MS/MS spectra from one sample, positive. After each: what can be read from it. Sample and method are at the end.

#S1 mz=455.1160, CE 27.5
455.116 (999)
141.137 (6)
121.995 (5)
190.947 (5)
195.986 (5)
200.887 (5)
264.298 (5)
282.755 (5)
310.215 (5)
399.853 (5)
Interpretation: No confident match or formula.

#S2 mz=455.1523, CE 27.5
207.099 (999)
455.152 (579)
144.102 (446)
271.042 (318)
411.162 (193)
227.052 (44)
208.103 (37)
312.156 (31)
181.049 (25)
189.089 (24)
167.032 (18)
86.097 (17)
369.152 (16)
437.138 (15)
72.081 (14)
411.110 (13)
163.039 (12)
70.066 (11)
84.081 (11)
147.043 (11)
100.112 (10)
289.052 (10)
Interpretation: Ion C19H28NaO11+, likely [M+Na]+ of C19H28O11; structure open.
Peaks: 455.152 = precursor; 411.162 = C18H28NaO9+; 271.042 = C9H12NaO8+; 227.052 = C8H12NaO6+; 207.099 = C10H16NaO3+

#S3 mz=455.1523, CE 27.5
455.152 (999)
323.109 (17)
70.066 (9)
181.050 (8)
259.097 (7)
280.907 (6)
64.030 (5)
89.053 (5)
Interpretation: Unassigned.

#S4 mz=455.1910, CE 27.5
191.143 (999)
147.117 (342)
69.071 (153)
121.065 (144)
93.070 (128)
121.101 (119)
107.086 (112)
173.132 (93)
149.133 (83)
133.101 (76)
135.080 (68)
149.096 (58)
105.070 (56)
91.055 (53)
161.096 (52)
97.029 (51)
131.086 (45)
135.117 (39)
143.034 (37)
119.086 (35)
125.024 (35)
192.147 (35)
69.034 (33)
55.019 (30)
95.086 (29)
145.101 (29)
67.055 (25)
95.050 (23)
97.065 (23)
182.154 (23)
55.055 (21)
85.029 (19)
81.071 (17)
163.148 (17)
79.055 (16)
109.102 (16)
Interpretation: Composition C22H31O10+; not identified further.
Peaks: 191.143 = C13H19O+; 173.132 = C13H17+; 161.096 = C11H13O+; 149.133 = C11H17+; 149.096 = C10H13O+; 147.117 = C11H15+; 135.080 = C9H11O+; 133.101 = C10H13+; 131.086 = C10H11+; 121.101 = C9H13+; 121.065 = C8H9O+; 107.086 = C8H11+; 105.070 = C8H9+; 97.029 = C5H5O2+; 93.070 = C7H9+; 91.055 = C7H7+; 69.071 = C5H9+

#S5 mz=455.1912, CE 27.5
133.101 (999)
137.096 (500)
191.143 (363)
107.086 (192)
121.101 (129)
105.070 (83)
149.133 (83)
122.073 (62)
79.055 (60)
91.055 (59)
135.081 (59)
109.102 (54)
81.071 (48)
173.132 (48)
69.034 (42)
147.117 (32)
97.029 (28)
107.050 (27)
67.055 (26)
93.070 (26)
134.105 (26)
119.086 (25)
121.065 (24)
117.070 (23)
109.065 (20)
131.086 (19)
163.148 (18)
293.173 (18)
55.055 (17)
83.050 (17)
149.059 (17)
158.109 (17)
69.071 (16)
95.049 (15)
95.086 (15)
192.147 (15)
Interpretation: Best formula C22H30O10 as [M+H]+; not identified further.
Peaks: 191.143 = C13H19O+; 173.132 = C13H17+; 149.133 = C11H17+; 137.096 = C9H13O+; 135.081 = C9H11O+; 133.101 = C10H13+; 121.101 = C9H13+; 109.102 = C8H13+; 107.086 = C8H11+; 105.070 = C8H9+; 91.055 = C7H7+; 81.071 = C6H9+; 79.055 = C6H7+; 69.034 = C4H5O+

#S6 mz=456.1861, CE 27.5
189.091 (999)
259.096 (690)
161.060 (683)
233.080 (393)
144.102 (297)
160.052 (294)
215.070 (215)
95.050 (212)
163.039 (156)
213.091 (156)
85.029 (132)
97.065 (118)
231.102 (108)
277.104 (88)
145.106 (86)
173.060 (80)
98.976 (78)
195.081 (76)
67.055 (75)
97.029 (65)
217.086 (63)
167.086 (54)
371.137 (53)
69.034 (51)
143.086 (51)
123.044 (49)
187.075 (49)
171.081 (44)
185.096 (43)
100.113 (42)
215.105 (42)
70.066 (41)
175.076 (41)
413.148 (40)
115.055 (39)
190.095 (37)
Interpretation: Composition C21H30NO10+; not identified further.
Peaks: 259.096 = C15H15O4+; 233.080 = C13H13O4+; 231.102 = C14H15O3+; 217.086 = C13H13O3+; 215.070 = C13H11O3+; 213.091 = C14H13O2+; 195.081 = C14H11O+; 189.091 = C12H13O2+; 187.075 = C12H11O2+; 185.096 = C13H13O+; 175.076 = C11H11O2+; 173.060 = C11H9O2+; 171.081 = C12H11O+; 167.086 = C13H11+; 163.039 = C9H7O3+; 161.060 = C10H9O2+; 160.052 = C10H8O2+•; 143.086 = C11H11+; 123.044 = C7H7O2+; 97.065 = C6H9O+; 97.029 = C5H5O2+; 95.050 = C6H7O+; 85.029 = C4H5O2+; 69.034 = C4H5O+; 67.055 = C5H7+

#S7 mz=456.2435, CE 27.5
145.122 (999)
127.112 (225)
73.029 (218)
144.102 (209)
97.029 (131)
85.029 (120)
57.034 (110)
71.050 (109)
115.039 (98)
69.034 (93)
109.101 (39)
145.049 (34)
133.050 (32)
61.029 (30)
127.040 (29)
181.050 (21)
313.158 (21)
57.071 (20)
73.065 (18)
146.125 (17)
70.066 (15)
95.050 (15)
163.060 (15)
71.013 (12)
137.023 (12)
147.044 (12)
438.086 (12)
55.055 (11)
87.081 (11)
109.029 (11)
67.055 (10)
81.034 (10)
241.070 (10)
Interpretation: Composition C19H38NO11+; not identified further. Likely class: Fatty Acyls.
Peaks: 145.122 = C8H17O2+; 127.112 = C8H15O+; 115.039 = C5H7O3+; 97.029 = C5H5O2+; 85.029 = C4H5O2+; 73.029 = C3H5O2+; 71.050 = C4H7O+; 69.034 = C4H5O+; 57.034 = C3H5O+

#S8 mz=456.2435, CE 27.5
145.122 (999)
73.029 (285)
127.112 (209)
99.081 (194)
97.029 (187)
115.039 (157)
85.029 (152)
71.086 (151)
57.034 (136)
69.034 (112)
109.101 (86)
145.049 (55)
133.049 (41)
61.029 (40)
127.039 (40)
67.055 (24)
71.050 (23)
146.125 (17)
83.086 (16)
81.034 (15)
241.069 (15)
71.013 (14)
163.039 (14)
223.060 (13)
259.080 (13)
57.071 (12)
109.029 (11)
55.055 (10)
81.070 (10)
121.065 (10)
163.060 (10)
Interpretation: Ion C19H38NO11+, likely [M+NH4]+ of C19H34O11; structure open. Likely class: Fatty Acyls.
Ranked candidates for C19H34O11 [M+NH4]+: CCCCCC(=O)CCOC1OC(COC2OCC(O)(CO)C2O)C(O)C(O)C1O (in silico), p=0.09; CCCCCC(=O)CCOC1OC(CO)C(O)C(O)C1OC1OCC(O)(CO)C1O (in silico), p=0.03; something else, p=0.88
Peaks: 145.122 = C8H17O2+; 145.049 = C6H9O4+; 133.049 = C5H9O4+; 127.112 = C8H15O+; 127.039 = C6H7O3+; 115.039 = C5H7O3+; 109.101 = C8H13+; 99.081 = C6H11O+; 97.029 = C5H5O2+; 85.029 = C4H5O2+; 73.029 = C3H5O2+; 71.086 = C5H11+; 69.034 = C4H5O+; 61.029 = C2H5O2+; 57.034 = C3H5O+

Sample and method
Source given for the study: Leonurus japonicus
MS platform: Q Exactive
Project: Reference metabolome of Leonurus japonicus, several tissues, redundant spectra removed
